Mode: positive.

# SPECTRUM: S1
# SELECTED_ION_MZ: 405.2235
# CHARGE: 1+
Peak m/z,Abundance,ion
102.091,24,C5H12NO+
119.118,39,C5H15N2O+
166.086,2,
168.102,2,
176.071,5,C10H10NO2+
177.102,3,
192.066,2,
194.081,7,C10H12NO3+
195.113,2,
203.139,19,C9H19N2O3+
210.076,3,
211.108,6,C10H15N2O3+
213.124,2,
221.093,4,
228.087,3,
229.118,9,C10H17N2O4+
231.207,35,C12H27N2O2+
232.211,2,
239.103,3,
247.129,7,C10H19N2O5+
257.113,14,C11H17N2O5+
275.124,100,C11H19N2O6+
276.128,8,
293.134,92,C11H21N2O7+
294.138,7,
315.228,7,C16H31N2O4+
341.207,5,C17H29N2O5+
359.218,3,
387.213,14,C18H31N2O7+
405.224,8,C18H33N2O8+ (precursor)
$$$$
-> Ion C18H33N2O8+, likely [M+H]+ of C18H32N2O8; structure open. Class: Fatty Acyls. Eluted at 242 s.

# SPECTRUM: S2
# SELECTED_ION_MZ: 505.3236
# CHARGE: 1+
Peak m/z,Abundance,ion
102.091,27,C5H12NO+
119.118,36,C5H15N2O+
161.129,4,C7H17N2O2+
203.139,3,
211.108,6,C10H15N2O3+
229.118,13,C10H17N2O4+
229.191,2,
230.195,2,
231.207,100,C12H27N2O2+
232.210,9,
247.129,4,
257.113,3,
275.124,28,C11H19N2O6+
276.128,3,
315.227,3,
341.207,6,C17H29N2O5+
347.229,5,C15H31N4O5+
357.214,2,
375.224,30,C16H31N4O6+
376.228,3,
387.213,6,C18H31N2O7+
393.235,6,C16H33N4O7+
459.318,7,C22H43N4O6+
469.303,3,
487.313,72,C23H43N4O7+
488.316,14,
505.323,26,C23H45N4O8+ (precursor)
$$$$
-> Ion C23H45N4O8+, likely [M+H]+ of C23H44N4O8; structure open. Class: Fatty Acyls. Eluted at 247 s.

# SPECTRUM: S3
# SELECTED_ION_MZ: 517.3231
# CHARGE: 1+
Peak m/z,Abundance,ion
102.091,22,C5H12NO+
119.118,29,C5H15N2O+
125.096,2,
131.118,8,C6H15N2O+
161.129,3,
168.102,2,
194.081,2,
203.139,3,
211.108,5,C10H15N2O3+
213.123,3,
221.092,2,
226.180,5,C13H24NO2+
229.119,14,C10H17N2O4+
231.207,7,C12H27N2O2+
241.118,5,C11H17N2O4+
241.228,3,
243.207,100,C13H27N2O2+
244.211,11,
247.129,2,
257.113,4,
275.124,23,C11H19N2O6+
322.177,3,
327.228,3,
347.229,4,
353.208,9,C18H29N2O5+
355.223,9,C18H31N2O5+
359.230,3,
375.224,3,
387.224,10,C17H31N4O6+
399.213,6,C19H31N2O7+
455.323,11,C23H43N4O5+
471.319,9,C23H43N4O6+
481.303,3,
499.313,58,C24H43N4O7+
500.316,14,
517.324,22,C24H45N4O8+ (precursor)
$$$$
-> Ion C24H45N4O8+, likely [M+H]+ of C24H44N4O8; structure open. Class: Fatty Acyls. Eluted at 248 s.

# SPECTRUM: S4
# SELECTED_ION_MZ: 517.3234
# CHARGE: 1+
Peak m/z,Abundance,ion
102.091,23,C5H12NO+
105.102,2,
119.118,29,C5H15N2O+
131.118,4,
161.129,4,
207.076,3,
211.108,6,C10H15N2O3+
213.123,3,
215.103,3,
226.180,6,C13H24NO2+
229.119,14,C10H17N2O4+
231.207,5,C12H27N2O2+
239.103,2,
241.119,2,
243.098,2,
243.207,100,C13H27N2O2+
244.210,10,
257.113,4,
257.223,4,C14H29N2O2+
275.124,19,C11H19N2O6+
322.176,2,
327.228,3,
347.228,3,
353.207,10,C18H29N2O5+
355.223,5,C18H31N2O5+
361.209,3,
371.219,2,
375.224,4,C16H31N4O6+
387.225,4,C17H31N4O6+
399.213,8,C19H31N2O7+
455.323,6,C23H43N4O5+
471.318,7,C23H43N4O6+
481.302,3,
499.313,73,C24H43N4O7+
500.316,15,
517.324,19,C24H45N4O8+ (precursor)
$$$$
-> Ion C24H45N4O8+, likely [M+H]+ of C24H44N4O8; structure open. Class: Fatty Acyls. Eluted at 253 s.

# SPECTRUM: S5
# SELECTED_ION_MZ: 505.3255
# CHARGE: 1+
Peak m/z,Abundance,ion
102.091,25,C5H12NO+
119.118,35,C5H15N2O+
161.129,3,
194.081,3,
203.139,7,C9H19N2O3+
211.108,8,C10H15N2O3+
229.119,18,C10H17N2O4+
230.122,4,
231.207,100,C12H27N2O2+
232.211,16,
233.129,3,
257.113,5,C11H17N2O5+
261.123,3,
275.124,31,C11H19N2O6+
276.127,10,
315.228,6,C16H31N2O4+
316.232,6,
322.176,3,
340.188,3,
341.190,4,
341.208,7,C17H29N2O5+
342.211,7,
347.231,5,
359.218,5,C17H31N2O6+
360.221,5,
374.213,5,
375.224,22,C16H31N4O6+
376.228,3,
387.213,6,C18H31N2O7+
388.216,6,
393.235,5,C16H33N4O7+
459.318,7,C22H43N4O6+
486.300,3,
487.313,58,C23H43N4O7+
488.316,11,
505.324,25,C23H45N4O8+ (precursor)
$$$$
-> Ion C23H45N4O8+, likely [M+H]+ of C23H44N4O8; structure open. Class: Fatty Acyls. Eluted at 257 s.

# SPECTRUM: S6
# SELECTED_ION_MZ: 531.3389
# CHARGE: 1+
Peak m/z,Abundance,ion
102.091,48,C5H12NO+
119.118,51,C5H15N2O+
145.133,2,
161.128,3,
194.081,2,
203.139,2,
211.108,6,C10H15N2O3+
229.119,12,C10H17N2O4+
240.196,2,
247.129,4,C10H19N2O5+
257.113,7,C11H17N2O5+
257.223,100,C14H29N2O2+
258.226,10,
275.124,23,C11H19N2O6+
341.244,6,C18H33N2O4+
347.229,4,C15H31N4O5+
367.223,8,C19H31N2O5+
375.225,5,C16H31N4O6+
385.233,6,C19H33N2O6+
413.228,16,C20H33N2O7+
485.334,3,
495.319,2,
513.329,45,C25H45N4O7+
514.331,10,
531.339,18,C25H47N4O8+ (precursor)
$$$$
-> Ion C25H47N4O8+, likely [M+H]+ of C25H46N4O8; structure open. Class: Fatty Acyls. Eluted at 259 s.

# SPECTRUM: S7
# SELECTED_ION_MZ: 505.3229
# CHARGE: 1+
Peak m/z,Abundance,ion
102.091,29,C5H12NO+
119.118,38,C5H15N2O+
123.081,3,
161.128,4,
169.086,2,
203.139,3,
211.108,9,C10H15N2O3+
217.191,3,
229.119,17,C10H17N2O4+
229.191,2,
231.207,100,C12H27N2O2+
232.211,11,
247.130,2,
257.114,3,
275.124,31,C11H19N2O6+
276.127,3,
315.228,3,
341.208,5,C17H29N2O5+
347.230,5,C15H31N4O5+
357.213,4,C16H29N4O5+
359.218,3,
375.225,27,C16H31N4O6+
387.213,5,C18H31N2O7+
389.204,4,C16H29N4O7+
393.235,6,C16H33N4O7+
459.319,5,C22H43N4O6+
486.302,2,
487.313,66,C23H43N4O7+
488.316,13,
505.324,25,C23H45N4O8+ (precursor)
$$$$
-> Ion C23H45N4O8+, likely [M+H]+ of C23H44N4O8; structure open. Class: Fatty Acyls. Eluted at 268 s.

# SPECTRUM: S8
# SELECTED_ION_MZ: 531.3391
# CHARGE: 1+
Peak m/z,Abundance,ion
102.091,19,C5H12NO+
119.118,22,C5H15N2O+
161.129,3,
194.081,2,
203.139,2,
211.108,5,C10H15N2O3+
229.118,14,C10H17N2O4+
240.196,3,
257.113,5,C11H17N2O5+
257.223,100,C14H29N2O2+
258.226,10,
275.124,17,C11H19N2O6+
322.176,3,
341.244,4,
347.229,6,C15H31N4O5+
357.214,3,
367.223,8,C19H31N2O5+
369.239,3,
375.224,6,C16H31N4O6+
385.234,2,
413.228,8,C20H33N2O7+
469.339,4,C24H45N4O5+
485.334,5,C24H45N4O6+
495.318,4,
513.329,60,C25H45N4O7+
514.332,13,
531.339,20,C25H47N4O8+ (precursor)
$$$$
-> Ion C25H47N4O8+, likely [M+H]+ of C25H46N4O8; structure open. Class: Fatty Acyls. Eluted at 270 s.

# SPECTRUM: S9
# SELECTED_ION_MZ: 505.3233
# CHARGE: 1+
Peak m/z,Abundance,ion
102.091,28,C5H12NO+
109.065,3,
119.118,30,C5H15N2O+
120.081,3,
123.081,4,
139.075,2,
161.129,4,C7H17N2O2+
169.086,3,
203.139,3,
211.108,7,C10H15N2O3+
221.092,2,
229.119,15,C10H17N2O4+
230.122,2,
230.195,3,
231.207,100,C12H27N2O2+
232.211,9,
257.114,4,C11H17N2O5+
275.124,34,C11H19N2O6+
322.177,2,
341.208,7,C17H29N2O5+
345.203,2,
347.230,4,
375.224,28,C16H31N4O6+
376.228,6,
387.212,5,C18H31N2O7+
393.235,8,C16H33N4O7+
459.318,6,C22H43N4O6+
469.304,5,C23H41N4O6+
486.300,3,
487.313,82,C23H43N4O7+
488.316,13,
505.324,26,C23H45N4O8+ (precursor)
$$$$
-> Ion C23H45N4O8+, likely [M+H]+ of C23H44N4O8; structure open. Class: Fatty Acyls. Eluted at 279 s.

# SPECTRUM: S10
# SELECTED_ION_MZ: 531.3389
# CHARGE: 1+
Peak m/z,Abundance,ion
102.091,21,C5H12NO+
119.118,26,C5H15N2O+
161.129,3,
194.081,2,
211.108,5,C10H15N2O3+
229.118,13,C10H17N2O4+
240.196,4,C14H26NO2+
255.244,2,
257.114,4,
257.223,100,C14H29N2O2+
258.226,11,
275.124,18,C11H19N2O6+
322.177,3,
341.244,4,C18H33N2O4+
347.229,5,C15H31N4O5+
357.213,3,
367.223,10,C19H31N2O5+
369.239,6,C19H33N2O5+
375.224,5,C16H31N4O6+
413.229,7,C20H33N2O7+
469.339,8,C24H45N4O5+
485.334,6,C24H45N4O6+
495.318,3,
513.328,58,C25H45N4O7+
514.332,12,
531.339,21,C25H47N4O8+ (precursor)
$$$$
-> Ion C25H47N4O8+, likely [M+H]+ of C25H46N4O8; structure open. Class: Fatty Acyls. Eluted at 281 s.

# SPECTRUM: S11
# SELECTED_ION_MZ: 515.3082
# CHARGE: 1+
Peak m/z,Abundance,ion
100.076,5,C5H10NO+
102.091,23,C5H12NO+
119.118,37,C5H15N2O+
125.096,31,C8H13O+
168.102,6,C9H14NO2+
176.071,8,C10H10NO2+
194.081,22,C10H12NO3+
209.092,9,C10H13N2O3+
211.108,20,C10H15N2O3+
219.076,6,C11H11N2O3+
221.092,11,C11H13N2O3+
229.119,31,C10H17N2O4+
239.103,8,C11H15N2O4+
241.228,5,C14H29N2O+
243.207,100,C13H27N2O2+
244.210,10,
257.113,21,C11H17N2O5+
257.222,14,C14H29N2O2+
259.130,18,C11H19N2O5+
275.123,6,C11H19N2O6+
312.192,10,C15H26N3O4+
322.177,12,C16H24N3O4+
327.228,37,C17H31N2O4+
328.232,5,
340.187,10,C16H26N3O5+
345.214,15,C15H29N4O5+
353.208,42,C18H29N2O5+
354.210,5,
355.197,8,C16H27N4O5+
371.219,16,C18H31N2O6+
373.208,6,C16H29N4O6+
375.224,14,C16H31N4O6+
399.213,43,C19H31N2O7+
400.215,5,
464.276,20,
497.333,13,
$$$$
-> Ion C24H43N4O8+, likely [M+H]+ of C24H42N4O8; structure open. Class: Fatty Acyls. Eluted at 281 s.

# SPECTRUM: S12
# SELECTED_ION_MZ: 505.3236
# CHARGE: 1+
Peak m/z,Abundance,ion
101.060,4,
102.091,19,C5H12NO+
113.060,2,
115.075,3,
119.118,33,C5H15N2O+
123.080,5,C8H11O+
161.129,4,C7H17N2O2+
169.086,4,
203.139,6,C9H19N2O3+
211.108,4,C10H15N2O3+
229.119,13,C10H17N2O4+
230.122,3,
230.194,2,
231.207,100,C12H27N2O2+
232.211,7,
257.113,3,
275.124,30,C11H19N2O6+
276.128,4,
294.197,2,
304.167,2,
322.176,3,
340.187,2,
341.208,6,C17H29N2O5+
347.229,6,C15H31N4O5+
357.214,4,
358.220,2,
359.218,2,
375.224,24,C16H31N4O6+
376.228,4,
387.213,6,C18H31N2O7+
393.235,8,C16H33N4O7+
459.317,7,C22H43N4O6+
469.301,3,
487.313,76,C23H43N4O7+
488.317,16,
505.324,28,C23H45N4O8+ (precursor)
$$$$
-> Ion C23H45N4O8+, likely [M+H]+ of C23H44N4O8; structure open. Class: Fatty Acyls. Eluted at 284 s.

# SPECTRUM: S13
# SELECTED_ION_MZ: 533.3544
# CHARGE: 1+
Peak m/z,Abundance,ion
102.091,31,C5H12NO+
119.118,34,C5H15N2O+
161.129,5,C7H17N2O2+
203.139,4,
211.108,6,C10H15N2O3+
229.119,15,C10H17N2O4+
247.130,2,
257.114,4,
257.223,5,C14H29N2O2+
258.226,5,
259.238,100,C14H31N2O2+
260.242,11,
275.124,31,C11H19N2O6+
276.127,4,
322.177,2,
343.260,3,
347.230,6,C15H31N4O5+
357.214,3,
369.239,6,C19H33N2O5+
375.224,27,C16H31N4O6+
376.228,4,
387.250,2,
393.235,6,C16H33N4O7+
415.244,6,C20H35N2O7+
487.349,6,C24H47N4O6+
497.334,3,
514.332,4,
515.344,73,C25H47N4O7+
516.347,17,
533.355,26,C25H49N4O8+ (precursor)
$$$$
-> Ion C25H49N4O8+, likely [M+H]+ of C25H48N4O8; structure open. Class: Fatty Acyls. Eluted at 286 s.

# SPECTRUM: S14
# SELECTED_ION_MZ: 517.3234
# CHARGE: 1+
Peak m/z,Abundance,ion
100.076,8,C5H10NO+
102.091,41,C5H12NO+
119.118,51,C5H15N2O+
194.081,13,C10H12NO3+
203.139,24,C9H19N2O3+
209.092,8,C10H13N2O3+
211.108,33,C10H15N2O3+
212.092,7,C10H14NO4+
219.076,7,C11H11N2O3+
229.119,51,C10H17N2O4+
229.192,9,C12H25N2O2+
239.103,7,C11H15N2O4+
243.207,44,C13H27N2O2+
245.223,100,C13H29N2O2+
246.226,9,
257.113,19,C11H17N2O5+
259.129,12,C11H19N2O5+
259.239,10,C14H31N2O2+
275.124,77,C11H19N2O6+
276.128,8,
312.192,8,C15H26N3O4+
322.176,15,
329.244,44,C17H33N2O4+
340.187,29,C16H26N3O5+
345.213,12,C15H29N4O5+
355.198,25,C16H27N4O5+
355.223,51,C18H31N2O5+
373.208,35,C16H29N4O6+
373.233,32,C18H33N2O6+
391.219,8,C16H31N4O7+
401.229,27,C19H33N2O7+
402.232,7,
466.292,19,
499.313,29,C24H43N4O7+
500.316,7,
517.322,13,C24H45N4O8+ (precursor)
$$$$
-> Ion C24H45N4O8+, likely [M+H]+ of C24H44N4O8; structure open. Class: Fatty Acyls. Eluted at 286 s.

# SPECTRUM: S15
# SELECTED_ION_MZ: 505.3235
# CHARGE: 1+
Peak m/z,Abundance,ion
101.060,2,
102.091,23,C5H12NO+
109.065,2,
111.081,2,
115.075,2,
119.118,27,C5H15N2O+
120.121,2,
123.080,5,C8H11O+
137.096,2,
161.128,4,C7H17N2O2+
169.086,3,
203.139,2,
211.108,5,C10H15N2O3+
229.119,11,C10H17N2O4+
229.191,3,
231.207,100,C12H27N2O2+
232.211,8,
257.115,4,
275.124,26,C11H19N2O6+
315.228,3,
322.176,3,
340.186,2,
341.208,7,C17H29N2O5+
347.229,4,C15H31N4O5+
357.214,2,
358.220,2,
359.218,3,
375.224,21,C16H31N4O6+
387.214,4,
393.234,5,C16H33N4O7+
459.319,5,C22H43N4O6+
460.319,2,
469.303,4,C23H41N4O6+
487.313,71,C23H43N4O7+
488.317,14,
505.324,23,C23H45N4O8+ (precursor)
$$$$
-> Ion C23H45N4O8+, likely [M+H]+ of C23H44N4O8; structure open. Class: Fatty Acyls. Eluted at 289 s.

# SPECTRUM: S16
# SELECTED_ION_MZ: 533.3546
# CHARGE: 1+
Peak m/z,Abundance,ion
102.091,26,C5H12NO+
119.118,35,C5H15N2O+
161.129,4,C7H17N2O2+
203.139,4,
211.108,5,C10H15N2O3+
221.092,2,
229.119,13,C10H17N2O4+
247.129,2,
257.113,4,C11H17N2O5+
257.222,5,C14H29N2O2+
258.226,5,
259.238,100,C14H31N2O2+
260.242,10,
275.124,28,C11H19N2O6+
276.127,3,
322.176,3,
343.260,4,
347.230,4,C15H31N4O5+
357.213,4,
369.239,5,C19H33N2O5+
375.224,23,C16H31N4O6+
376.227,4,
393.235,6,C16H33N4O7+
415.244,6,C20H35N2O7+
487.349,6,C24H47N4O6+
497.334,4,
514.332,5,
515.344,66,C25H47N4O7+
516.348,16,
533.355,24,C25H49N4O8+ (precursor)
$$$$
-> Ion C25H49N4O8+, likely [M+H]+ of C25H48N4O8; structure open. Class: Fatty Acyls. Eluted at 291 s.

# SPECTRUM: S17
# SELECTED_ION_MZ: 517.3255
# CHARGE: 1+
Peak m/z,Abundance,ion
100.076,12,C5H10NO+
102.091,37,C5H12NO+
103.123,8,C5H15N2+
119.118,58,C5H15N2O+
194.081,14,C10H12NO3+
203.139,31,C9H19N2O3+
209.092,8,C10H13N2O3+
211.108,33,C10H15N2O3+
221.092,8,C11H13N2O3+
229.119,56,C10H17N2O4+
239.103,9,C11H15N2O4+
243.207,99,C13H27N2O2+
244.210,10,
245.223,100,C13H29N2O2+
257.114,23,C11H17N2O5+
257.223,14,C14H29N2O2+
259.129,25,C11H19N2O5+
259.238,12,C14H31N2O2+
275.124,83,C11H19N2O6+
312.192,8,C15H26N3O4+
322.176,13,
329.244,28,C17H33N2O4+
340.186,27,C16H26N3O5+
345.214,11,C15H29N4O5+
353.207,9,C18H29N2O5+
355.199,21,C16H27N4O5+
355.223,38,C18H31N2O5+
373.208,34,C16H29N4O6+
373.234,24,C18H33N2O6+
391.220,11,C16H31N4O7+
401.229,30,C19H33N2O7+
466.292,21,
499.314,57,C24H43N4O7+
499.350,12,
500.316,9,
517.324,15,C24H45N4O8+ (precursor)
$$$$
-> Ion C24H45N4O8+, likely [M+H]+ of C24H44N4O8; structure open. Class: Fatty Acyls. Eluted at 291 s.

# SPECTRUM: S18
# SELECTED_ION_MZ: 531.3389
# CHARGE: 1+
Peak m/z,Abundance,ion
102.091,20,C5H12NO+
119.118,23,C5H15N2O+
161.129,2,
203.140,2,
211.108,6,C10H15N2O3+
229.119,14,C10H17N2O4+
240.196,3,
257.114,4,
257.223,100,C14H29N2O2+
258.226,12,
275.124,16,C11H19N2O6+
322.177,3,
340.187,2,
341.244,4,C18H33N2O4+
347.229,6,C15H31N4O5+
357.213,2,
367.224,6,C19H31N2O5+
369.239,4,
375.224,5,C16H31N4O6+
385.234,2,
413.229,6,C20H33N2O7+
469.339,4,C24H45N4O5+
485.333,6,C24H45N4O6+
495.318,3,
513.329,57,C25H45N4O7+
514.332,13,
531.339,21,C25H47N4O8+ (precursor)
$$$$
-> Ion C25H47N4O8+, likely [M+H]+ of C25H46N4O8; structure open. Class: Fatty Acyls. Eluted at 292 s.

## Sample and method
Species: Bacillus sp. OV752
Mass spectrometer: Q Exactive
Extract: methanol-water (1:1)
Medium: R2A
Strain: Bacillus sp. OV752
Method: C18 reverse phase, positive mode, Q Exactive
Material: culture supernatant
Dataset: Populus trees 153 microbial isolates
